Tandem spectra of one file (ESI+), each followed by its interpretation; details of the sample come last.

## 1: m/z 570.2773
69.0337 (49, C4H5O+), 85.0285 (100, C4H5O2+), 97.0286 (90, C5H5O2+), 127.0392 (84, C6H7O3+), 133.1016 (23, C10H13+), 145.0498 (73, C6H9O4+), 147.1172 (59, C11H15+), 193.1225 (45, C12H17O2+), 211.1329 (70, C12H19O3+), 373.1860 (58, C18H29O8+)
Ion C24H44NO14+, likely [M+NH4]+ of C24H40O14; structure open. (p = 0.98). RT 5.1 min.

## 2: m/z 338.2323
60.0811 (11, C3H10N+), 67.0543 (4, C5H7+), 79.0543 (6, C6H7+), 81.0699 (6, C6H9+), 85.0285 (100, C4H5O2+), 93.0699 (10, C7H9+), 135.1167 (7, C10H15+), 149.1325 (7, C11H17+), 279.1593 (6, C16H23O4+ loss of C3H9N), 338.2325 (65, precursor)
Lipid: CAR 12:3 (C19H31NO4, [M+H]+). RT 5.4 min.

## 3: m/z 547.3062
81.0700 (8, C6H9+), 93.0701 (14, C7H9+), 95.0856 (17, C7H11+), 105.0700 (11, C8H9+), 107.0857 (10, C8H11+), 126.0221 (60, C2H8NO3S+), 145.1015 (9, C11H13+), 147.1169 (8, C11H15+), 387.2527 (44, C24H35O4+), 512.2680 (100, C26H42NO7S+ loss of H2O + NH3)
The ion is C26H47N2O8S+. Another ion of the same compound would help confirm this. (p = 0.90). RT 5.2 min.

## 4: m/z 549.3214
126.0221 (79, C2H8NO3S+), 197.1326 (12), 208.0637 (23), 227.1434 (11, C16H19O+), 335.2372 (37), 460.2517 (41, C26H38NO4S+ loss of H11NO4), 478.2628 (100, C26H40NO5S+ loss of H9NO3), 496.2726 (40, C26H42NO6S+ loss of 2 H2O + NH3), 514.2808 (10), 532.2951 (13, C26H46NO8S+ loss of NH3)
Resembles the [M+NH4]+ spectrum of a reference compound (CC(CCC(=O)O)C1CCC2C3C(O)CC4CC(NCCS(=O)(=O)O)CCC4(C)C3CC(O)C12C, m/z 533.3255); the precursor differs by +O. That gives C26H45NO8S ([M+NH4]+). The link is tentative. RT 5.1 min.

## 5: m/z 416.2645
57.0702 (37, C4H9+), 60.0809 (12, C3H10N+), 67.0541 (8, C5H7+), 81.0698 (12, C6H9+), 85.0285 (19, C4H5O2+), 109.1014 (7, C8H13+), 127.1118 (11, C8H15O+), 169.1224 (42, C10H17O2+), 257.1284 (11), 416.2637 (100, precursor)
The ion is C21H38NO7+. Another ion of the same compound would help confirm this. (p = 0.94). RT 5.1 min.

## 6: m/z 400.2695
60.0810 (17, C3H10N+), 67.0544 (13, C5H7+), 69.0700 (20, C5H9+), 79.0541 (14, C6H7+), 81.0698 (15, C6H9+), 85.0284 (42, C4H5O2+), 93.0700 (14, C7H9+), 95.0855 (17, C7H11+), 119.0858 (11, C9H11+), 400.2690 (100, precursor)
CAR 14:2;O2, C21H37NO6, [M+H]+; acylcarnitine by its class-specific fragments. Only the carbons, unsaturation and extra oxygens of the chain are known. RT 5.4 min.

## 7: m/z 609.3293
120.0808 (5, C8H10N+), 124.0758 (23, C7H10NO+), 136.0760 (4), 138.0915 (7, C8H12NO+), 164.0707 (8, C9H10NO2+), 180.1021 (100, C10H14NO2+), 287.1390 (6, C16H19N2O3+), 303.1704 (46, C17H23N2O3+), 317.1490 (3), 484.2442 (10, C26H34N3O6+)
Ion C33H45N4O7+, likely [M+H]+ of C33H44N4O7; structure open. Likely class: Tetrapyrroles and derivatives. (p = 0.95). RT 5.4 min.
Possible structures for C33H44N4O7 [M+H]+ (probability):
  CCC1=C(C)C(Cc2[nH]c(Cc3[nH]c(CC4NC(=O)C(C)=C4CCO)c(C)c3CCC(=O)O)c(CCC(=O)O)c2C)NC1=O, p=0.30
  CC=C1C(=O)NC(Cc2[nH]c(Cc3[nH]c(=CC4NC(=O)C(C)C4CC)c(=CO)c3CCC(=O)O)c(CCC(=O)O)c2C)C1C, p=0.05
  something else, p=0.65

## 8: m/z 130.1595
57.0702 (8, C4H9+ loss of C4H11N), 74.0237 (13), 74.0965 (8, C4H12N+ loss of C4H8), 77.9988 (3), 84.0444 (3), 84.0808 (10), 85.0649 (3), 87.0041 (13), 88.1122 (61, C5H14N+ loss of C3H6), 130.1592 (100, precursor)
The ion is C8H20N+. Likely class: Organonitrogen compounds. (p = 1.00). RT 5.2 min.

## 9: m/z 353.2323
55.0545 (83, C4H7+), 71.0856 (38, C5H11+), 83.0492 (71, C5H7O+), 91.0543 (39, C7H7+), 93.0700 (41, C7H9+), 101.0598 (97, C5H9O2+), 111.0441 (100, C6H7O2+), 129.0547 (33, C6H9O3+), 181.0861 (33, C10H13O3+), 317.2105 (43, C20H29O3+ loss of 2 H2O)
The ion is C20H33O5+. (p = 1.00). RT 5.4 min.

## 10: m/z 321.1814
55.0546 (28, C4H7+), 83.0856 (42, C6H11+), 108.0809 (100, C7H10N+), 126.0915 (33, C7H12NO+), 136.0759 (45, C8H10NO+), 150.0915 (76, C9H12NO+), 168.1021 (69, C9H14NO2+), 178.0864 (41, C10H12NO2+), 275.1756 (29, C16H23N2O2+ loss of CH2O2), 303.1703 (39, C17H23N2O3+ loss of H2O)
Ion C17H25N2O4+, likely [M+H]+ of C17H24N2O4; structure open. (p = 0.91). RT 5.1 min.

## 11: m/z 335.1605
210.1129 (12, C11H16NO3+), 212.1073 (10, C14H14NO+), 229.1334 (24, C14H17N2O+), 243.1128 (23, C14H15N2O2+ loss of C3H8O3), 257.1285 (87, C15H17N2O2+ loss of C2H6O3), 258.1134 (12, C15H16NO3+ loss of C2H7NO2), 285.1235 (100, C16H17N2O3+ loss of CH6O2), 303.1340 (67, C16H19N2O4+ loss of CH4O), 317.1480 (16), 335.1591 (11, precursor)
Ion C17H23N2O5+, likely [M+H]+ of C17H22N2O5; structure open. (p = 0.94). RT 5.1 min.

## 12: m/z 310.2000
60.0810 (5, C3H10N+), 79.0543 (5, C6H7+), 85.0285 (100, C4H5O2+), 110.0714 (30), 121.1012 (7, C9H13+), 149.0961 (4, C10H13O+), 156.0772 (16), 251.1291 (5, C14H19O4+ loss of C3H9N), 275.1281 (4), 310.2014 (42, precursor)
Fragments are those of a acylcarnitine. Mass fits CAR 10:3, C17H27NO4, as [M+H]+. Double-bond position and branching are not determined. RT 5.3 min.

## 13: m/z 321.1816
55.0546 (29, C4H7+), 83.0856 (43, C6H11+), 108.0809 (100, C7H10N+), 126.0915 (36, C7H12NO+), 136.0759 (45, C8H10NO+), 150.0916 (78, C9H12NO+), 168.1021 (71, C9H14NO2+), 178.0865 (40, C10H12NO2+), 275.1756 (30, C16H23N2O2+ loss of CH2O2), 303.1700 (35, C17H23N2O3+ loss of H2O)
Ion C17H25N2O4+, likely [M+H]+ of C17H24N2O4; structure open. (p = 0.90). RT 5.0 min.

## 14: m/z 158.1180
55.9347 (5), 56.0498 (40, C3H6N+), 69.0700 (19, C5H9+ loss of C3H7NO2), 70.0653 (9, C4H8N+ loss of C4H8O2), 86.0965 (39, C5H12N+ loss of C3H4O2), 102.0550 (21, C4H8NO2+ loss of C4H8), 112.1122 (100, C7H14N+ loss of CH2O2), 128.9508 (4), 130.1228 (7, C7H16NO+ loss of CO), 158.1175 (14, precursor)
Ion C8H16NO2+, likely [M+H]+ of C8H15NO2; structure open. (p = 0.87). RT 5.1 min.
Possible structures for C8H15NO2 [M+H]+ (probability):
  2-(ethenylamino)-4-methylpentanoic acid, C=CNC(CC(C)C)C(=O)O, p=0.13
  2-methyl-4-(2-methylpropyl)-1,3-oxazolidin-5-one, CC(C)CC1NC(C)OC1=O, p=0.04
  something else, p=0.83

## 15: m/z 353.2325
55.0545 (85, C4H7+), 83.0492 (71, C5H7O+), 91.0543 (32, C7H7+), 93.0700 (30, C7H9+), 101.0598 (100, C5H9O2+), 111.0442 (99, C6H7O2+), 119.0857 (29, C9H11+), 129.0548 (37, C6H9O3+), 181.0862 (32, C10H13O3+), 317.2109 (45, C20H29O3+ loss of 2 H2O)
The ion is C20H33O5+. (p = 1.00). RT 5.1 min.

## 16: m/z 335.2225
91.0543 (61, C7H7+), 101.0599 (25, C5H9O2+), 105.0700 (44, C8H9+), 117.0699 (24, C9H9+), 119.0857 (81, C9H11+), 131.0858 (25, C10H11+), 175.1482 (32, C13H19+), 187.1481 (31, C14H19+), 189.1639 (100, C14H21+), 317.2104 (35, C20H29O3+ loss of H2O)
The ion is C20H31O4+. (p = 1.00). RT 5.3 min.

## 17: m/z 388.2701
60.0810 (14, C3H10N+), 69.0700 (10, C5H9+), 81.0700 (20, C6H9+), 85.0285 (87, C4H5O2+), 95.0855 (10, C7H11+), 123.1170 (26, C9H15+), 147.1169 (18, C11H15+), 183.1383 (29, C11H19O2+), 344.2429 (52, C18H34NO5+ loss of C2H4O), 388.2691 (100, precursor)
Fragments are those of a acylcarnitine. Mass fits CAR 13:1;O2, C20H37NO6, as [M+H]+. RT 5.0 min.

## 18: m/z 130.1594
57.0702 (7, C4H9+ loss of C4H11N), 74.0237 (12), 74.0964 (7, C4H12N+ loss of C4H8), 77.9988 (3), 84.0445 (5), 84.0808 (8), 86.0965 (2, C5H12N+ loss of C3H8), 87.0041 (13), 88.1121 (55, C5H14N+ loss of C3H6), 130.1592 (100, precursor)
The ion is C8H20N+. Likely class: Organonitrogen compounds. (p = 1.00). RT 5.3 min.

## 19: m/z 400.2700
60.0810 (14, C3H10N+), 67.0544 (10, C5H7+), 69.0700 (14, C5H9+), 79.0542 (9, C6H7+), 81.0700 (14, C6H9+), 85.0285 (35, C4H5O2+), 93.0700 (10, C7H9+), 95.0856 (14, C7H11+), 135.1168 (8, C10H15+), 400.2693 (100, precursor)
Fragments are those of a acylcarnitine. Mass fits CAR 14:2;O2, C21H37NO6, as [M+H]+. The places of the oxygens and of any double bond are not determined. RT 5.2 min.

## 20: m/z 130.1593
57.0702 (7, C4H9+ loss of C4H11N), 74.0237 (13), 74.0964 (9, C4H12N+ loss of C4H8), 77.9988 (3), 84.0444 (3), 84.0808 (9), 87.0041 (15), 88.1121 (53, C5H14N+ loss of C3H6), 113.9637 (3), 130.1592 (100, precursor)
The ion is C8H20N+. (p = 1.00). RT 5.0 min.

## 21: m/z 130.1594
57.0702 (7, C4H9+ loss of C4H11N), 74.0237 (13), 74.0965 (7, C4H12N+ loss of C4H8), 84.0445 (4), 84.0809 (10), 85.0648 (3), 87.0041 (12), 88.1122 (53, C5H14N+ loss of C3H6), 113.9638 (3), 130.1593 (100, precursor)
The ion is C8H20N+. Likely class: Organonitrogen compounds. (p = 1.00). RT 5.2 min.

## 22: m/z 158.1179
56.0498 (42, C3H6N+), 69.0700 (20, C5H9+ loss of C3H7NO2), 70.0653 (8, C4H8N+ loss of C4H8O2), 83.0857 (4), 86.0965 (42, C5H12N+ loss of C3H4O2), 102.0551 (22, C4H8NO2+ loss of C4H8), 112.1122 (100, C7H14N+ loss of CH2O2), 128.9511 (4), 130.1227 (6, C7H16NO+ loss of CO), 158.1178 (14, precursor)
Ion C8H16NO2+, likely [M+H]+ of C8H15NO2; structure open. (p = 0.86). RT 5.4 min.
Possible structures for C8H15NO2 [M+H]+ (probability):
  2-(ethenylamino)-4-methylpentanoic acid, C=CNC(CC(C)C)C(=O)O, p=0.13
  2-methyl-4-(2-methylpropyl)-1,3-oxazolidin-5-one, CC(C)CC1NC(C)OC1=O, p=0.04
  something else, p=0.83

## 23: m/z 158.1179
55.0545 (2), 55.9346 (4), 56.0498 (40, C3H6N+), 69.0700 (21, C5H9+ loss of C3H7NO2), 70.0652 (8, C4H8N+ loss of C4H8O2), 86.0965 (40, C5H12N+ loss of C3H4O2), 102.0551 (19, C4H8NO2+ loss of C4H8), 112.1122 (100, C7H14N+ loss of CH2O2), 130.1230 (8, C7H16NO+ loss of CO), 158.1175 (12, precursor)
Ion C8H16NO2+, likely [M+H]+ of C8H15NO2; structure open. (p = 0.87). RT 5.3 min.
Possible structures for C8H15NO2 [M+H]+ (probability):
  2-(ethenylamino)-4-methylpentanoic acid, C=CNC(CC(C)C)C(=O)O, p=0.13
  2-methyl-4-(2-methylpropyl)-1,3-oxazolidin-5-one, CC(C)CC1NC(C)OC1=O, p=0.04
  something else, p=0.83

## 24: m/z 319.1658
106.0652 (14, C7H8N+), 124.0759 (9, C7H10NO+), 134.0601 (11, C8H8NO+), 148.0758 (100, C9H10NO+), 161.0715 (7, C9H9N2O+), 166.0864 (79, C9H12NO2+), 176.0709 (8, C10H10NO2+), 194.0813 (40, C10H12NO3+), 273.1597 (23, C16H21N2O2+ loss of CH2O2), 301.1552 (25, C17H21N2O3+ loss of H2O)
Ion C17H23N2O4+, likely [M+H]+ of C17H22N2O4; structure open. (p = 0.85). RT 5.0 min.

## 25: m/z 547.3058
81.0700 (8, C6H9+), 93.0699 (12, C7H9+), 95.0856 (17, C7H11+), 105.0700 (8, C8H9+), 107.0856 (9, C8H11+), 119.0857 (7, C9H11+), 126.0220 (51, C2H8NO3S+), 145.1013 (8, C11H13+), 387.2527 (52, C24H35O4+), 512.2678 (100, C26H42NO7S+ loss of H2O + NH3)
Tentative composition C26H47N2O8S+. Another ion of the same compound would help confirm this. (p = 0.84). RT 5.1 min.

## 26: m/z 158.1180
55.9346 (3), 56.0498 (37, C3H6N+), 69.0700 (21, C5H9+ loss of C3H7NO2), 70.0652 (9, C4H8N+ loss of C4H8O2), 86.0965 (39, C5H12N+ loss of C3H4O2), 102.0550 (23, C4H8NO2+ loss of C4H8), 112.1122 (100, C7H14N+ loss of CH2O2), 128.9508 (2), 130.1227 (6, C7H16NO+ loss of CO), 158.1178 (15, precursor)
Ion C8H16NO2+, likely [M+H]+ of C8H15NO2; structure open. (p = 0.87). RT 5.3 min.
Possible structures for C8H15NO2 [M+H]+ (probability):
  2-(ethenylamino)-4-methylpentanoic acid, C=CNC(CC(C)C)C(=O)O, p=0.13
  2-methyl-4-(2-methylpropyl)-1,3-oxazolidin-5-one, CC(C)CC1NC(C)OC1=O, p=0.04
  something else, p=0.83

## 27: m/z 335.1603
130.0653 (21, C9H8N+), 212.1078 (7, C14H14NO+), 229.1334 (28, C14H17N2O+), 243.1127 (18, C14H15N2O2+ loss of C3H8O3), 257.1284 (100, C15H17N2O2+ loss of C2H6O3), 258.1129 (9, C15H16NO3+ loss of C2H7NO2), 285.1234 (72, C16H17N2O3+ loss of CH6O2), 303.1340 (69, C16H19N2O4+ loss of CH4O), 317.1499 (11, C17H21N2O4+ loss of H2O), 335.1592 (12, precursor)
Ion C17H23N2O5+, likely [M+H]+ of C17H22N2O5; structure open. (p = 0.95). RT 5.0 min.

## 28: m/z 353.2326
55.0546 (78, C4H7+), 83.0492 (65, C5H7O+), 91.0543 (31, C7H7+), 93.0700 (27, C7H9+), 101.0599 (100, C5H9O2+), 111.0442 (99, C6H7O2+), 119.0857 (22, C9H11+), 129.0547 (41, C6H9O3+), 181.0862 (30, C10H13O3+), 317.2114 (48, C20H29O3+ loss of 2 H2O)
The ion is C20H33O5+. (p = 1.00). RT 5.2 min.

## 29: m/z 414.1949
69.0699 (7, C5H9+), 81.0697 (8, C6H9+), 95.0854 (12, C7H11+), 123.0805 (12, C8H11O+), 126.0222 (33, C2H8NO3S+), 151.0755 (100, C9H11O2+), 191.1072 (17, C12H15O2+), 264.1270 (6, C11H22NO4S+), 271.1687 (8, C18H23O2+), 289.1799 (11, C18H25O3+)
Ion C20H32NO6S+, likely [M+H]+ of C20H31NO6S; structure open. Likely class: Benzopyrans. (p = 0.95). RT 5.4 min.
Possible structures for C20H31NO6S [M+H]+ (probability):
  Cc1c(O)cc2c(c1C)OC(C)(CCCC(C)C(=O)NCCS(=O)(=O)O)CC2 (in silico), p=0.21
  something else, p=0.79

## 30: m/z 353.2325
55.0546 (82, C4H7+), 83.0492 (71, C5H7O+), 91.0543 (37, C7H7+), 101.0599 (100, C5H9O2+), 111.0442 (100, C6H7O2+), 129.0549 (49, C6H9O3+), 181.0860 (30, C10H13O3+), 189.1641 (33, C14H21+), 317.2109 (45, C20H29O3+ loss of 2 H2O), 335.2206 (28, C20H31O4+ loss of H2O)
The ion is C20H33O5+. (p = 1.00). RT 5.2 min.

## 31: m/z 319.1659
106.0653 (14, C7H8N+), 124.0761 (7, C7H10NO+), 134.0602 (14, C8H8NO+), 148.0758 (100, C9H10NO+), 166.0864 (87, C9H12NO2+), 176.0707 (7, C10H10NO2+), 194.0814 (41, C10H12NO3+), 273.1600 (25, C16H21N2O2+ loss of CH2O2), 301.1548 (22, C17H21N2O3+ loss of H2O), 319.1642 (6, precursor)
Ion C17H23N2O4+, likely [M+H]+ of C17H22N2O4; structure open. (p = 0.86). RT 5.0 min.

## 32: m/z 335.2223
55.0546 (73, C4H7+), 79.0543 (29, C6H7+), 83.0492 (65, C5H7O+), 101.0598 (100, C5H9O2+), 111.0442 (82, C6H7O2+), 121.0648 (27, C8H9O+), 129.0548 (46, C6H9O3+), 147.0806 (31, C10H11O+), 257.1285 (34), 285.1238 (34)
The ion is C20H31O4+. (p = 1.00). RT 5.1 min.

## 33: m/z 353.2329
55.0545 (74, C4H7+), 83.0492 (60, C5H7O+), 91.0543 (46, C7H7+), 93.0700 (36, C7H9+), 101.0598 (96, C5H9O2+), 111.0441 (100, C6H7O2+), 119.0856 (33, C9H11+), 129.0545 (42, C6H9O3+), 181.0863 (30, C10H13O3+), 317.2109 (48, C20H29O3+ loss of 2 H2O)
The ion is C20H33O5+. (p = 1.00). RT 5.3 min.

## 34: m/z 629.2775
70.0652 (22, C4H8N+), 72.0809 (36, C4H10N+), 84.0807 (27, C5H10N+), 86.0964 (39, C5H12N+), 110.0716 (22), 120.0807 (22, C8H10N+), 126.0221 (76, C2H8NO3S+), 478.2627 (100, C22H40NO10+), 496.2726 (34), 514.2846 (23, C23H48NO7S2+)
Ion C26H49N2O11S2+, likely [M+NH4]+ of C26H45NO11S2; structure open. Likely class: Steroids and steroid derivatives. (p = 0.90). RT 5.0 min.

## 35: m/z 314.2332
57.0338 (3), 60.0810 (11, C3H10N+), 69.0700 (10, C5H9+), 81.0699 (5, C6H9+), 85.0285 (100, C4H5O2+), 93.0700 (3), 109.1013 (5, C8H13+), 153.1275 (9, C10H17O+), 255.1593 (8, C14H23O4+ loss of C3H9N), 314.2326 (47, precursor)
CAR 10:1, C17H31NO4, [M+H]+; acylcarnitine by its class-specific fragments. The chain is known only by its carbons and double bonds. RT 5.3 min.

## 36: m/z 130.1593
57.0702 (7, C4H9+ loss of C4H11N), 74.0237 (14), 74.0965 (7, C4H12N+ loss of C4H8), 77.9987 (4), 84.0444 (4), 84.0808 (11), 87.0042 (17), 88.1121 (56, C5H14N+ loss of C3H6), 113.9637 (3), 130.1592 (100, precursor)
The ion is C8H20N+. Likely class: Organonitrogen compounds. (p = 1.00). RT 5.1 min.

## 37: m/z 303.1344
96.0810 (7, C6H10N+), 120.0809 (9, C8H10N+), 124.0759 (32, C7H10NO+), 138.0912 (9, C8H12NO+), 180.1021 (100, C10H14NO2+), 229.1339 (19, C14H17N2O+ loss of C2H2O3), 243.1127 (10, C14H15N2O2+ loss of C2H4O2), 257.1285 (56, C15H17N2O2+ loss of CH2O2), 285.1234 (34, C16H17N2O3+ loss of H2O), 303.1339 (19, precursor)
The ion is C16H19N2O4+. (p = 0.99). RT 5.0 min.

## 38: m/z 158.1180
55.9346 (3), 56.0498 (40, C3H6N+), 69.0700 (19, C5H9+ loss of C3H7NO2), 70.0653 (9, C4H8N+ loss of C4H8O2), 86.0965 (40, C5H12N+ loss of C3H4O2), 102.0550 (22, C4H8NO2+ loss of C4H8), 112.1122 (100, C7H14N+ loss of CH2O2), 128.9505 (3), 130.1227 (6, C7H16NO+ loss of CO), 158.1176 (16, precursor)
Ion C8H16NO2+, likely [M+H]+ of C8H15NO2; structure open. (p = 0.86). RT 5.1 min.
Possible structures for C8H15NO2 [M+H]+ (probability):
  2-(ethenylamino)-4-methylpentanoic acid, C=CNC(CC(C)C)C(=O)O, p=0.13
  2-methyl-4-(2-methylpropyl)-1,3-oxazolidin-5-one, CC(C)CC1NC(C)OC1=O, p=0.04
  something else, p=0.83

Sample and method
Sample origin: Mus musculus
Mass spectrometer: Q Exactive
Title: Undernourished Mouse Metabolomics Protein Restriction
